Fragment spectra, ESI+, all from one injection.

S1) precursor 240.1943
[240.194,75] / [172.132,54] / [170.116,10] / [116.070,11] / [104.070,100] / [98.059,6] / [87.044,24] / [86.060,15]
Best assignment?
Composition C14H26NO2+; not identified further. Retention time: 234 s.
Fragment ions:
- 86.060 C4H8NO+
- 87.044 C4H7O2+
- 98.059 C5H8NO+
- 104.070 C4H10NO2+
- 116.070 C5H10NO2+
- 170.116 C9H16NO2+ (C5H10 lost)
- 172.132 C9H18NO2+ (C5H8 lost)
- 240.194 C14H26NO2+ precursor

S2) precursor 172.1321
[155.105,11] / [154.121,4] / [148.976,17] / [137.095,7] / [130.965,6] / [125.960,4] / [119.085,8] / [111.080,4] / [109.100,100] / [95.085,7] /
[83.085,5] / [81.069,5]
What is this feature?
Composition C9H18NO2+; not identified further. May be an in-source fragment of S1. Retention time: 234 s.
Fragment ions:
- 81.069 C6H9+ (C3H9NO2 lost)
- 83.085 C6H11+ (C3H7NO2 lost)
- 95.085 C7H11+ (C2H7NO2 lost)
- 109.100 C8H13+ (CH5NO2 lost)
- 111.080 C7H11O+ (C2H7NO lost)
- 119.085 C9H11+ (2 H2O + NH3 lost)
- 137.095 C9H13O+ (H2O + NH3 lost)
- 154.121 C9H16NO+ (H2O lost)
- 155.105 C9H15O2+ (NH3 lost)

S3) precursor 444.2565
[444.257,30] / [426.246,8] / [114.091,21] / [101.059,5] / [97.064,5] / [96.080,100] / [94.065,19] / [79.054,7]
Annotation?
Ion formula probably C22H38NO8+. Retention time: 237 s.
Fragment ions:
- 79.054 C6H7+
- 94.065 C6H8N+
- 96.080 C6H10N+
- 97.064 C6H9O+
- 101.059 C5H9O2+
- 114.091 C6H12NO+
- 426.246 C22H36NO7+ (H2O lost)
- 444.257 C22H38NO8+ precursor

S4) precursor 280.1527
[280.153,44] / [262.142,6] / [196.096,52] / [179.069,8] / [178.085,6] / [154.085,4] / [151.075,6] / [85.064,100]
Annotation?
Composition C15H22NO4+; not identified further. Retention time: 240 s.
Fragment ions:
- 85.064 C5H9O+
- 151.075 C9H11O2+
- 154.085 C8H12NO2+
- 178.085 C10H12NO2+
- 179.069 C10H11O3+
- 196.096 C10H14NO3+ (C5H8O lost)
- 262.142 C15H20NO3+ (H2O lost)
- 280.153 C15H22NO4+ precursor

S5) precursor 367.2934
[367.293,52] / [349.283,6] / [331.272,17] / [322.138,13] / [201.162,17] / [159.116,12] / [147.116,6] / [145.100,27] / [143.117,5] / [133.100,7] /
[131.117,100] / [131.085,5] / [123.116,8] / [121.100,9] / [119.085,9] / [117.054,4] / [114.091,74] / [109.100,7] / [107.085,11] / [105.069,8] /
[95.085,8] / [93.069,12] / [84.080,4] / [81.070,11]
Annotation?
Formula C21H38N2O3 ([M+H]+), rings plus double bonds: 4. No structure assigned. Retention time: 242 s.
Fragment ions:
- 81.070 C6H9+
- 84.080 C5H10N+
- 93.069 C7H9+
- 95.085 C7H11+
- 105.069 C8H9+
- 107.085 C8H11+
- 109.100 C8H13+
- 114.091 C6H12NO+
- 117.054 C5H9O3+
- 119.085 C9H11+
- 121.100 C9H13+
- 123.116 C9H15+
- 131.085 C10H11+
- 131.117 C6H15N2O+
- 133.100 C10H13+
- 143.117 C7H15N2O+
- 145.100 C11H13+
- 147.116 C11H15+
- 159.116 C12H15+
- 201.162 C15H21+
- 331.272 C21H35N2O+ (2 H2O lost)
- 349.283 C21H37N2O2+ (H2O lost)
- 367.293 C21H39N2O3+ precursor

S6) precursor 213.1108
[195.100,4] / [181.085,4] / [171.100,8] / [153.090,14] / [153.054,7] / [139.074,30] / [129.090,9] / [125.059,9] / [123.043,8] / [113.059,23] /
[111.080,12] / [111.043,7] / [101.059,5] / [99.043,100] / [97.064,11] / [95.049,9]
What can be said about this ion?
C11H17O4+; most likely C11H16O4 as [M+H]+. No structure assigned. Retention time: 243 s.
Fragment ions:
- 95.049 C6H7O+
- 97.064 C6H9O+
- 99.043 C5H7O2+
- 101.059 C5H9O2+
- 111.043 C6H7O2+
- 111.080 C7H11O+
- 113.059 C6H9O2+
- 123.043 C7H7O2+ (C4H10O2 lost)
- 125.059 C7H9O2+ (C4H8O2 lost)
- 129.090 C7H13O2+ (C4H4O2 lost)
- 139.074 C8H11O2+ (C3H6O2 lost)
- 153.054 C8H9O3+ (C3H8O lost)
- 153.090 C9H13O2+ (C2H4O2 lost)
- 171.100 C9H15O3+ (C2H2O lost)
- 181.085 C10H13O3+ (CH4O lost)
- 195.100 C11H15O3+ (H2O lost)

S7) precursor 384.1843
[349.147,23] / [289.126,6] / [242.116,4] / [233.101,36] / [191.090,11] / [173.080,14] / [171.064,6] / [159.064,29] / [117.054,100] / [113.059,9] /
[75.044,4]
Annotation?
C15H30NO10+; most likely C15H26O10 as [M+NH4]+. No structure assigned. Likely class: Glycerolipids. Retention time: 246 s.
Ranked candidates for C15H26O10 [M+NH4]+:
- CC(=O)OCC(O)COCC(COCC(O)COC(C)=O)OC(C)=O (13%)
- none of these (87%)
Fragment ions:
- 75.044 C3H7O2+
- 113.059 C6H9O2+
- 117.054 C5H9O3+
- 159.064 C7H11O4+
- 171.064 C8H11O4+
- 173.080 C8H13O4+
- 191.090 C8H15O5+
- 233.101 C10H17O6+
- 289.126 C13H21O7+ (C2H9NO3 lost)
- 349.147 C15H25O9+ (H2O + NH3 lost)

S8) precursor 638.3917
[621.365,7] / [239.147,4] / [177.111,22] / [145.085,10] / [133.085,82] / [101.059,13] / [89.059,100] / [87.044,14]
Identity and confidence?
C27H60NO15+; most likely C27H56O15 as [M+NH4]+. No structure assigned. Likely class: Glycerolipids. Retention time: 250 s.
Ranked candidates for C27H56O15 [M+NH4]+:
- OCCOCCOCCOCCOCCOCCOCCOCCOCCOCCOCCOCOCCOCCO (11%)
- OCCOCCOCCOCCOCCOCCOCC(O)COCCOCCOCCOCCOCCOCCO (in silico) (10%)
- none of these (79%)
Fragment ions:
- 87.044 C4H7O2+
- 89.059 C4H9O2+
- 101.059 C5H9O2+
- 133.085 C6H13O3+
- 145.085 C7H13O3+
- 177.111 C8H17O4+
- 239.147 C10H23O6+
- 621.365 C27H57O15+ (NH3 lost)

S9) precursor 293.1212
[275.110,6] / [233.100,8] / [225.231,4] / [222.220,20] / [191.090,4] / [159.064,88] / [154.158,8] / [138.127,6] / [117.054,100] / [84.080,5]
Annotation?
C12H21O8+; most likely C12H20O8 as [M+H]+. No structure assigned. Likely class: Glycerolipids. Retention time: 251 s.
Ranked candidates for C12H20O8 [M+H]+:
- [3-(2,3-diacetyloxypropoxy)-2-hydroxypropyl] acetate, CC(=O)OCC(O)COCC(COC(C)=O)OC(C)=O (18%)
- CC(=O)OCC(COCC(CO)OC(C)=O)OC(C)=O (15%)
- [2-(2,3-diacetyloxypropoxy)-3-hydroxypropyl] acetate, CC(=O)OCC(CO)OCC(COC(C)=O)OC(C)=O (10%)
- none of these (57%)
Fragment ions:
- 117.054 C5H9O3+
- 159.064 C7H11O4+
- 191.090 C8H15O5+
- 233.100 C10H17O6+ (C2H4O2 lost)
- 275.110 C12H19O7+ (H2O lost)

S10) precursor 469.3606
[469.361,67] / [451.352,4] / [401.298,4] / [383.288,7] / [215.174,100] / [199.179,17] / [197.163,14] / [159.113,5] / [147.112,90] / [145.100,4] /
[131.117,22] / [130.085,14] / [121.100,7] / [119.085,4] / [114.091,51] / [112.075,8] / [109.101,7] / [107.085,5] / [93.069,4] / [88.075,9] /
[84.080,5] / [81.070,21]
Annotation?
C26H49N2O5+; most likely C26H48N2O5 as [M+H]+. No structure assigned. Retention time: 254 s.
Fragment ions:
- 81.070 C6H9+
- 84.080 C5H10N+
- 88.075 C4H10NO+
- 93.069 C7H9+
- 107.085 C8H11+
- 109.101 C8H13+
- 112.075 C6H10NO+
- 114.091 C6H12NO+
- 119.085 C9H11+
- 121.100 C9H13+
- 130.085 C6H12NO2+
- 131.117 C6H15N2O+
- 145.100 C11H13+
- 147.112 C6H15N2O2+
- 197.163 C11H21N2O+
- 199.179 C11H23N2O+
- 215.174 C11H23N2O2+
- 383.288 C21H39N2O4+ (C5H10O lost)
- 401.298 C21H41N2O5+ (C5H8 lost)
- 469.361 C26H49N2O5+ precursor

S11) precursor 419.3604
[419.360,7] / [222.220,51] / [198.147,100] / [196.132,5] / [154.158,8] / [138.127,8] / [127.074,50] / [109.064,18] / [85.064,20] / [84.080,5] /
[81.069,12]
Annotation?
C26H47N2O2+ fits the precursor and fragments; [M+H]+ of C26H46N2O2. Structure not assigned. Retention time: 259 s.
Fragment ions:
- 81.069 C6H9+
- 84.080 C5H10N+
- 85.064 C5H9O+
- 109.064 C7H9O+
- 127.074 C7H11O2+
- 138.127 C9H16N+
- 154.158 C10H20N+
- 196.132 C11H18NO2+
- 198.147 C11H20NO2+
- 222.220 C15H28N+
- 419.360 C26H47N2O2+ precursor

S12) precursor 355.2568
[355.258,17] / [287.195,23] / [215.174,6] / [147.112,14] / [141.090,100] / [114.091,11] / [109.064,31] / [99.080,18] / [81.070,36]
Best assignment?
C19H35N2O4+; most likely C19H34N2O4 as [M+H]+. No structure assigned. Retention time: 259 s.
Fragment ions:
- 81.070 C6H9+
- 99.080 C6H11O+
- 109.064 C7H9O+
- 114.091 C6H12NO+
- 141.090 C8H13O2+
- 147.112 C6H15N2O2+
- 215.174 C11H23N2O2+
- 287.195 C14H27N2O4+ (C5H8 lost)
- 355.258 C19H35N2O4+ precursor

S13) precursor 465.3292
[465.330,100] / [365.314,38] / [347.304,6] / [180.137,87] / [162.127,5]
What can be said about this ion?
Level 4: C26H45N2O5+. Retention time: 260 s.
Fragment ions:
- 162.127 C11H16N+
- 180.137 C11H18NO+
- 347.304 C22H39N2O+
- 365.314 C22H41N2O2+
- 465.330 C26H45N2O5+ precursor

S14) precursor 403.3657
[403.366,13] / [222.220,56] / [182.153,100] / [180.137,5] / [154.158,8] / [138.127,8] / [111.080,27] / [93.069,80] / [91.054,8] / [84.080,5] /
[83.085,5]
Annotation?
Ion formula probably C26H47N2O+. Retention time: 261 s.
Fragment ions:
- 83.085 C6H11+
- 84.080 C5H10N+
- 91.054 C7H7+
- 93.069 C7H9+
- 111.080 C7H11O+
- 138.127 C9H16N+
- 154.158 C10H20N+
- 180.137 C11H18NO+
- 182.153 C11H20NO+
- 222.220 C15H28N+
- 403.366 C26H47N2O+ precursor

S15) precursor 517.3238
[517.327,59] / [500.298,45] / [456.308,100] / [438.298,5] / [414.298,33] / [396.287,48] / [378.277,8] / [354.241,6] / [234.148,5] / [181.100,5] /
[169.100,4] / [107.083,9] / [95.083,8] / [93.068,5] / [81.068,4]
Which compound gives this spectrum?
Composition C29H45N2O6+; not identified further. Retention time: 262 s.
Fragment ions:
- 169.100 C13H13+
- 181.100 C14H13+
- 234.148 C14H20NO2+
- 354.241 C23H32NO2+
- 378.277 C26H36NO+
- 396.287 C26H38NO2+
- 414.298 C26H40NO3+
- 438.298 C28H40NO3+ (CH5NO3 lost)
- 456.308 C28H42NO4+ (CH3NO2 lost)
- 500.298 C29H42NO6+ (NH3 lost)
- 517.327 C29H45N2O6+ precursor

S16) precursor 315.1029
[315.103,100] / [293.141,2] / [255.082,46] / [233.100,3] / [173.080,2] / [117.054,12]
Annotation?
C12H20NaO8+; most likely C12H20O8 as [M+Na]+. No structure assigned. Likely class: Glycerolipids. Retention time: 263 s.
Ranked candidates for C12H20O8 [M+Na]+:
- [3-(2,3-diacetyloxypropoxy)-2-hydroxypropyl] acetate, CC(=O)OCC(O)COCC(COC(C)=O)OC(C)=O (33%)
- CC(=O)OCC(COCC(CO)OC(C)=O)OC(C)=O (16%)
- [2-(2,3-diacetyloxypropoxy)-3-hydroxypropyl] acetate, CC(=O)OCC(CO)OCC(COC(C)=O)OC(C)=O (9%)
- [3-acetyloxy-2-(2-acetyloxy-1-methoxyethoxy)propyl] acetate, COC(COC(C)=O)OC(COC(C)=O)COC(C)=O (3%)
- none of these (39%)
Fragment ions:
- 117.054 C5H9O3+
- 173.080 C8H13O4+
- 233.100 C10H17O6+ (C2H3NaO2 lost)
- 255.082 C10H16NaO6+ (C2H4O2 lost)
- 315.103 C12H20NaO8+ precursor

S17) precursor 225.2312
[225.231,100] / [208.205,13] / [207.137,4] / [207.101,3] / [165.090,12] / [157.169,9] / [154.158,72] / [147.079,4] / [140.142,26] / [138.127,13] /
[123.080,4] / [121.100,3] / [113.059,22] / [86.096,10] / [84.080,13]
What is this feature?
C14H29N2+; most likely C14H28N2 as [M+H]+. No structure assigned. Retention time: 263 s.
Fragment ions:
- 84.080 C5H10N+
- 86.096 C5H12N+
- 121.100 C9H13+
- 138.127 C9H16N+ (C5H13N lost)
- 140.142 C9H18N+ (C5H11N lost)
- 154.158 C10H20N+ (C4H9N lost)
- 157.169 C9H21N2+ (C5H8 lost)
- 208.205 C14H26N+ (NH3 lost)
- 225.231 C14H29N2+ precursor

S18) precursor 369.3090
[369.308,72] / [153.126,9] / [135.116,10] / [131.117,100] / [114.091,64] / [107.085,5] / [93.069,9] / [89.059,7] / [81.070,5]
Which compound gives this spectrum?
Level 4: C21H41N2O3+. Retention time: 267 s.
Fragment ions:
- 81.070 C6H9+
- 93.069 C7H9+
- 107.085 C8H11+
- 114.091 C6H12NO+
- 131.117 C6H15N2O+
- 135.116 C10H15+
- 153.126 C10H17O+
- 369.308 C21H41N2O3+ precursor

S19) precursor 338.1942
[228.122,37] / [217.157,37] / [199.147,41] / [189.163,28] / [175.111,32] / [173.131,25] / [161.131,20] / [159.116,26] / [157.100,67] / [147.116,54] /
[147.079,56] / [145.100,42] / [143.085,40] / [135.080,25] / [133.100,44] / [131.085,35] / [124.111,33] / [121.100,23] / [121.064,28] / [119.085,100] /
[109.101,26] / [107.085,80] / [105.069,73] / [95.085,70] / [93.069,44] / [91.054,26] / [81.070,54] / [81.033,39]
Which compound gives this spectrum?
Ion formula probably C18H28NO5+. Retention time: 268 s.
Fragment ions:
- 81.033 C5H5O+
- 81.070 C6H9+
- 91.054 C7H7+
- 93.069 C7H9+
- 95.085 C7H11+
- 105.069 C8H9+
- 107.085 C8H11+
- 109.101 C8H13+
- 119.085 C9H11+
- 121.064 C8H9O+
- 121.100 C9H13+
- 124.111 C8H14N+
- 131.085 C10H11+
- 133.100 C10H13+
- 135.080 C9H11O+
- 143.085 C11H11+
- 145.100 C11H13+
- 147.079 C10H11O+
- 147.116 C11H15+
- 157.100 C12H13+
- 159.116 C12H15+
- 161.131 C12H17+
- 173.131 C13H17+
- 175.111 C12H15O+
- 189.163 C14H21+
- 199.147 C15H19+
- 217.157 C15H21O+
- 228.122 C11H18NO4+

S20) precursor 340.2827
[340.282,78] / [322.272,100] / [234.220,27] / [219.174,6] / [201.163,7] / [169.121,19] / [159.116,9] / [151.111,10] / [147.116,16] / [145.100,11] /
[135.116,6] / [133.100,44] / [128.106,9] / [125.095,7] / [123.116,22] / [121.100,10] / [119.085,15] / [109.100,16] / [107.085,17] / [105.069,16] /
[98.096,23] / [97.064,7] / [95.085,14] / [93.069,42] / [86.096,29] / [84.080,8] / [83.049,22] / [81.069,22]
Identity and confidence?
C20H38NO3+; most likely C20H37NO3 as [M+H]+. No structure assigned. Retention time: 269 s.
Fragment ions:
- 81.069 C6H9+
- 83.049 C5H7O+
- 84.080 C5H10N+
- 86.096 C5H12N+
- 93.069 C7H9+
- 95.085 C7H11+
- 97.064 C6H9O+
- 98.096 C6H12N+
- 105.069 C8H9+
- 107.085 C8H11+
- 109.100 C8H13+
- 119.085 C9H11+
- 121.100 C9H13+
- 123.116 C9H15+
- 125.095 C8H13O+
- 128.106 C7H14NO+
- 133.100 C10H13+
- 135.116 C10H15+
- 145.100 C11H13+
- 147.116 C11H15+
- 151.111 C10H15O+
- 159.116 C12H15+
- 169.121 C10H17O2+
- 234.220 C16H28N+
- 322.272 C20H36NO2+ (H2O lost)
- 340.282 C20H38NO3+ precursor

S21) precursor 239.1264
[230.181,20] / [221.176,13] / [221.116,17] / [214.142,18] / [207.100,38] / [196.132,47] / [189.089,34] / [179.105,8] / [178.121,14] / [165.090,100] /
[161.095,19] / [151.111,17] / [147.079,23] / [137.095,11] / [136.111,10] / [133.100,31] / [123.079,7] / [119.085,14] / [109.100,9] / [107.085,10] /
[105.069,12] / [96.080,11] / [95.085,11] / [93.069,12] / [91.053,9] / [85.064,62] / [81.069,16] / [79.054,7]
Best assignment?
Composition C13H19O4+; not identified further. Retention time: 270 s.
Fragment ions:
- 79.054 C6H7+
- 81.069 C6H9+
- 85.064 C5H9O+
- 91.053 C7H7+
- 93.069 C7H9+
- 95.085 C7H11+
- 105.069 C8H9+
- 107.085 C8H11+
- 109.100 C8H13+
- 119.085 C9H11+
- 123.079 C8H11O+
- 133.100 C10H13+
- 137.095 C9H13O+
- 147.079 C10H11O+ (C3H8O3 lost)
- 151.111 C10H15O+ (C3H4O3 lost)
- 161.095 C11H13O+ (C2H6O3 lost)
- 165.090 C10H13O2+ (C3H6O2 lost)
- 179.105 C11H15O2+ (C2H4O2 lost)
- 189.089 C12H13O2+ (CH6O2 lost)
- 207.100 C12H15O3+ (CH4O lost)
- 221.116 C13H17O3+ (H2O lost)

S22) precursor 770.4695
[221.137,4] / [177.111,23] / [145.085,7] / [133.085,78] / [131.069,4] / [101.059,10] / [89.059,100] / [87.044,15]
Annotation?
C33H72NO18+; most likely C33H68O18 as [M+NH4]+. No structure assigned. Retention time: 275 s.
Ranked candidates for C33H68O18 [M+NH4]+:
- OCCOCCOCCOCCOCCOCC(COCCOCCOCCOCCOCCO)OCCOCCOCCOCCOCCO (13%)
- none of these (87%)
Fragment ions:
- 87.044 C4H7O2+
- 89.059 C4H9O2+
- 101.059 C5H9O2+
- 131.069 C6H11O3+
- 133.085 C6H13O3+
- 145.085 C7H13O3+
- 177.111 C8H17O4+
- 221.137 C10H21O5+

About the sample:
Source given for the study: environmental samples
Acquired on: Q Exactive
Run details: setting: BEAST 2018 mesocosm experiment; bloom: 1; material: sea spray aerosol
Title: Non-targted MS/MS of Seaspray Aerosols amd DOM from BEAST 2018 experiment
